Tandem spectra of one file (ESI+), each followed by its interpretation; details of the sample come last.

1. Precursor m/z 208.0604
103.0741 4
107.0512 3
122.0603 6 C7H8NO+
134.0720 6
144.0450 3
145.0959 3
161.8849 4
162.0555 100 C9H8NO2+
163.0494 3
174.9834 5
184.9641 7
190.0486 16 C10H8NO3+
208.0586 26 C10H10NO4+ precursor
Likely formula C10H9NO4 ([M+H]+, ion C10H10NO4+). (p = 0.96). tR 2.2 min.

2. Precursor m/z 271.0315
92.0492 8 C6H6N+ (piece *c1ccc(N)cc1)
108.0433 14 C6H6NO+
116.0286 5
156.0109 100 C6H6NO2S+ (piece *S(=O)(=O)c1ccc(N)cc1)
157.0137 8
271.0311 48 C9H11N4O2S2+ precursor
Level 2: sulfamethizole | C9H10N4O2S2 | [M+H]+ | Cc1nnc(NS(=O)(=O)c2ccc(N)cc2)s1. Belongs to Benzenoids / Benzene and substituted derivatives. tR 2.6 min.

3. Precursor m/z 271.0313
92.0489 13 C6H6N+ (piece *c1ccc(N)cc1)
108.0438 14 C6H6NO+
116.0268 4 C3H6N3S+
156.0105 100 C6H6NO2S+ (piece *S(=O)(=O)c1ccc(N)cc1)
157.0141 8
271.0313 57 C9H11N4O2S2+ precursor
[M+H]+, C9H10N4O2S2, Cc1nnc(NS(=O)(=O)c2ccc(N)cc2)s1, sulfamethizole [level 2]. Class: Benzenoids > Benzene and substituted derivatives. tR 2.6 min.

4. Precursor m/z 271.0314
92.0488 13 C6H6N+ (piece *c1ccc(N)cc1)
108.0439 17 C6H6NO+
116.0269 4 C3H6N3S+
156.0106 100 C6H6NO2S+ (piece *S(=O)(=O)c1ccc(N)cc1)
157.0135 7
158.0065 2
271.0306 55 C9H11N4O2S2+ precursor
Level 2: sulfamethizole | C9H10N4O2S2 | [M+H]+ | Cc1nnc(NS(=O)(=O)c2ccc(N)cc2)s1. Belongs to Benzenoids / Benzene and substituted derivatives. tR 2.6 min.

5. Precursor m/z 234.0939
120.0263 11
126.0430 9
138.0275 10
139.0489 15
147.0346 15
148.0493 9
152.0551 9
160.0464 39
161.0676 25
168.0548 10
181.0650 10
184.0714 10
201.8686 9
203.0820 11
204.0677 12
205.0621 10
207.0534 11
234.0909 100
No annotation. tR 2.7 min.

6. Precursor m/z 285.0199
92.0478 12
108.0448 23 C6H6NO+
130.0168 5 C4H5ClN3+
156.0108 100 C6H6NO2S+
157.0141 5
158.0035 5
285.0180 47 C10H10ClN4O2S+ precursor
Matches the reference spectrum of Sulfachloropyridazine. Formula C10H9ClN4O2S, ion [M+H]+, structure Nc1ccc(S(=O)(=O)Nc2ccc(Cl)nn2)cc1. The isomer Sulfaclozine (Nc1ccc(S(=O)(=O)Nc2cncc(Cl)n2)cc1) fits about as well. Compound class: Benzenoids / Benzene and substituted derivatives. tR 2.9 min.

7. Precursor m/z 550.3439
87.0442 33 C4H7O2+
89.0590 100 C4H9O2+
103.0391 13 C4H7O3+
131.0685 15
133.0855 78
177.1114 45
221.1340 16
265.1645 21 C12H25O6+
427.2548 11
459.2807 17 C20H43O11+
495.2362 10
531.2668 17
532.2637 16
533.2665 10
547.3306 54
548.2469 10
548.2966 74
550.3397 64 C23H52NO13+ precursor
Likely formula C23H48O13 ([M+NH4]+, ion C23H52NO13+). (p = 0.95). tR 2.9 min.

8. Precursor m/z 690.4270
89.0608 4
133.0869 9
177.1116 8
199.1375 4
215.1276 100 C11H19O4+
216.1324 8
259.1537 10 C13H23O5+
285.1758 4
303.1779 7 C15H27O6+
304.1872 5
347.2047 8 C17H31O7+
391.2363 4
655.4008 8
673.3985 7 C31H61O15+
673.4383 6
674.3959 4
687.1871 6
690.4269 90 C31H64NO15+ precursor
Likely formula C31H60O15 ([M+NH4]+, ion C31H64NO15+). (p = 0.91). tR 4.0 min.
Structure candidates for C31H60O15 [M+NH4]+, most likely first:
  O=C(O)CCCCCCCC(=O)OCCOCCOCCOCCOCCOCCOCCOCCOCCOCCOCCO (in silico): 0.19
  other: 0.81

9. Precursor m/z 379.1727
93.0680 10
109.1018 6 C8H13+
121.0642 5 C8H9O+
121.1012 79 C9H13+
122.1045 11
135.1151 6
147.0806 7 C10H11O+
177.1260 26 C12H17O+
181.1200 9 C9H18NaO2+
237.1463 33 C12H22NaO3+
241.1404 13 C11H22NaO4+
259.1284 7 C14H20NaO3+
301.1646 55 C15H25O6+
302.1714 17
319.1524 34
321.1654 10 C16H26NaO5+
361.2805 9
379.1726 100 C18H28NaO7+ precursor
Likely formula C18H28O7 ([M+Na]+, ion C18H28NaO7+). Likely class: Carboxylic acids and derivatives. (p = 0.95). tR 4.7 min.

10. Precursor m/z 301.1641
79.0535 26 C6H7+
81.0676 5
93.0699 18 C7H9+
121.1015 100 C9H13+
121.1441 5
122.1057 5
136.1180 6
138.1245 7
139.1113 8 C9H15O+
161.1161 6 C8H17O3+
163.1100 7
164.1149 5
179.1422 11 C12H19O+
201.1308 5
212.9507 8
241.0723 6
241.1433 9 C13H21O4+
299.2102 5
Composition C15H25O6+; not identified further. (p = 0.95). tR 4.7 min.

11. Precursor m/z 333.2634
81.0705 19 C6H9+
83.0831 10
85.0647 10 C5H9O+
95.0866 14
107.0835 10
109.1005 12 C8H13+
111.1146 9
113.0963 12 C7H13O+
123.1153 8
139.1115 8 C9H15O+
183.1333 12
187.1321 12 C10H19O3+
197.1528 8
203.1282 15 C10H19O4+
279.2325 100 C18H31O2+
280.2345 22
281.2445 8
297.2400 29 C18H33O3+
Likely formula C18H36O5 ([M+H]+, ion C18H37O5+). Likely class: Fatty Acyls. (p = 0.92). tR 4.8 min.
Structure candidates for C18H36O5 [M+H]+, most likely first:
  10,11,12-trihydroxyoctadecanoic acid, CCCCCCC(O)C(O)C(O)CCCCCCCCC(=O)O: 0.09
  9,11,12-trihydroxyoctadecanoic acid, CCCCCCC(O)C(O)CC(O)CCCCCCCC(=O)O: 0.04
  9,10,12-trihydroxyoctadecanoic acid, CCCCCCC(O)CC(O)C(O)CCCCCCCC(=O)O: 0.04
  Isophloionolic acid, O=C(O)CCCCCCCC(O)C(O)CCCCCCCCO: 0.03
  other: 0.80

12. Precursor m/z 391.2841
119.0850 8 C9H11+
133.1009 10
145.1004 33 C11H13+
147.1142 9
149.1335 8
171.1370 29
199.1474 16 C15H19+
201.1640 17 C15H21+
215.1812 14
309.2570 65 C23H33+
310.2617 17
327.2695 11 C23H35O+
337.2537 26 C24H33O+
355.2632 100 C24H35O2+
356.2639 16
373.2744 89 C24H37O3+
374.2758 17
391.2859 22 C24H39O4+ precursor
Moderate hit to 12-Ketolithocholic acid, CC(CCC(=O)O)C1CCC2C3CCC4CC(O)CCC4(C)C3CC(=O)C12C; C24H38O4 as [M+H]+. The formula is firmer than the structure. (Lipids and lipid-like molecules / Steroids and steroid derivatives). tR 5.1 min.

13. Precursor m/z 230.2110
81.0687 9 C6H9+
184.2054 17 C12H26N+
202.2164 52 C12H28NO+
203.2223 4
212.2024 4
230.2120 100 C13H28NO2+ precursor
Likely formula C13H27NO2 ([M+H]+, ion C13H28NO2+). (p = 0.93). tR 5.2 min.

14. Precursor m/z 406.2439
81.0689 3
93.0696 5 C7H9+
107.0850 6 C8H11+
121.1000 8 C9H13+
148.1209 3
149.1320 100 C11H17+
150.1345 13
189.1646 6
191.1799 2
209.1555 4
267.1922 2
269.1762 14 C18H23NO+•
327.2153 6 C18H31O5+
328.2144 2
329.1568 3
329.1952 46 C17H29O6+
330.1973 11
Likely formula C19H32O8 ([M+NH4]+, ion C19H36NO8+). Likely class: Carboxylic acids and derivatives. (p = 0.97). tR 5.3 min.

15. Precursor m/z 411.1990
93.0698 3 C7H9+
95.0483 1 C6H7O+
107.0850 2 C8H11+
121.1003 3 C9H13+
149.1317 12 C11H17+
150.1360 1
167.1441 1
177.1097 1
231.1374 1
291.1587 4 C17H23O4+
329.1975 1
349.1958 1 C18H30NaO5+
351.1774 13 C17H28NaO6+
352.1816 3
353.2311 1
405.1625 1
409.2199 9
411.1985 100 C19H32NaO8+ precursor
Likely formula C19H32O8 ([M+Na]+, ion C19H32NaO8+). Likely class: Carboxylic acids and derivatives. (p = 0.97). tR 5.3 min.

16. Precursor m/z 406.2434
79.0531 4
91.8870 2
93.0707 7 C7H9+
107.0851 15 C8H11+
147.1131 3
149.1316 100 C11H17+
150.1353 9
157.8775 2
229.1516 3
267.1926 8
269.1726 8 C15H25O4+
289.1952 2
327.2190 4
329.1957 46 C17H29O6+
330.1959 8
Likely formula C19H32O8 ([M+NH4]+, ion C19H36NO8+). Likely class: Carboxylic acids and derivatives. (p = 0.97). tR 5.3 min.

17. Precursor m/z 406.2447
79.0539 5 C6H7+
81.0694 11 C6H9+
93.0697 5 C7H9+
95.0859 4
107.0857 17 C8H11+
149.1318 100 C11H17+
150.1368 11
163.1483 4
189.1628 6 C14H21+
209.1540 12 C13H21O2+
267.1860 4
269.1739 12 C15H25O4+
289.1755 5
327.2142 4 C18H31O5+
329.1938 51 C17H29O6+
330.1987 15
349.2052 7
380.2516 4
Likely formula C19H32O8 ([M+NH4]+, ion C19H36NO8+). Likely class: Carboxylic acids and derivatives. (p = 0.95). tR 5.3 min.

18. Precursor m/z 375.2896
119.0852 17 C9H11+
133.1021 28
159.1154 16
161.1295 12
171.1171 13 C13H15+
177.1604 12
205.1549 11
216.1825 12
229.1940 19 C17H25+
241.1926 11
247.1720 12
261.1863 16
335.1800 20
338.2587 16 C24H34O+•
355.2650 23
356.2696 25 C24H36O2+•
357.2795 100 C24H37O2+
358.2863 54 C24H38O2+•
Composition C24H39O3+; not identified further. Likely class: Steroids and steroid derivatives. (p = 1.00). tR 5.4 min.

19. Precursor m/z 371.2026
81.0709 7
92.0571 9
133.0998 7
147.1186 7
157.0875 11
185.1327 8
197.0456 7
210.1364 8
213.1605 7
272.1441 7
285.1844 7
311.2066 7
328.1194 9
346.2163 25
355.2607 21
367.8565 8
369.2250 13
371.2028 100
No confident match or formula. tR 5.5 min.

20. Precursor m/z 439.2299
81.0689 1 C6H9+
95.0842 1
121.1019 2 C9H13+
135.1179 1
161.1303 2
177.1645 8 C13H21+
199.1680 5 C12H23O2+
200.1766 1
259.1644 1
319.1923 6
320.1940 2
377.2351 1
379.2087 11 C19H32NaO6+
380.2133 1
381.2231 1 C19H34NaO6+
423.3295 2
437.2512 8
439.2297 100 C21H36NaO8+ precursor
Likely formula C21H36O8 ([M+Na]+, ion C21H36NaO8+). Likely class: Carboxylic acids and derivatives. (p = 0.96). tR 5.7 min.

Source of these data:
Species: Homo sapiens
Instrument: maXis impact HD
Study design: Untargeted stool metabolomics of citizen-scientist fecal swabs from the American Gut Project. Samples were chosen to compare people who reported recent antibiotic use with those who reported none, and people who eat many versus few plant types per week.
Extract: 90% ethanol-water
Material: stool (fecal swab)
Method: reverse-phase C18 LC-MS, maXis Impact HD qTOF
Study: American Gut Phase 1 - Metabolomics
Tags: human, stool, fecal, metabolome
Repository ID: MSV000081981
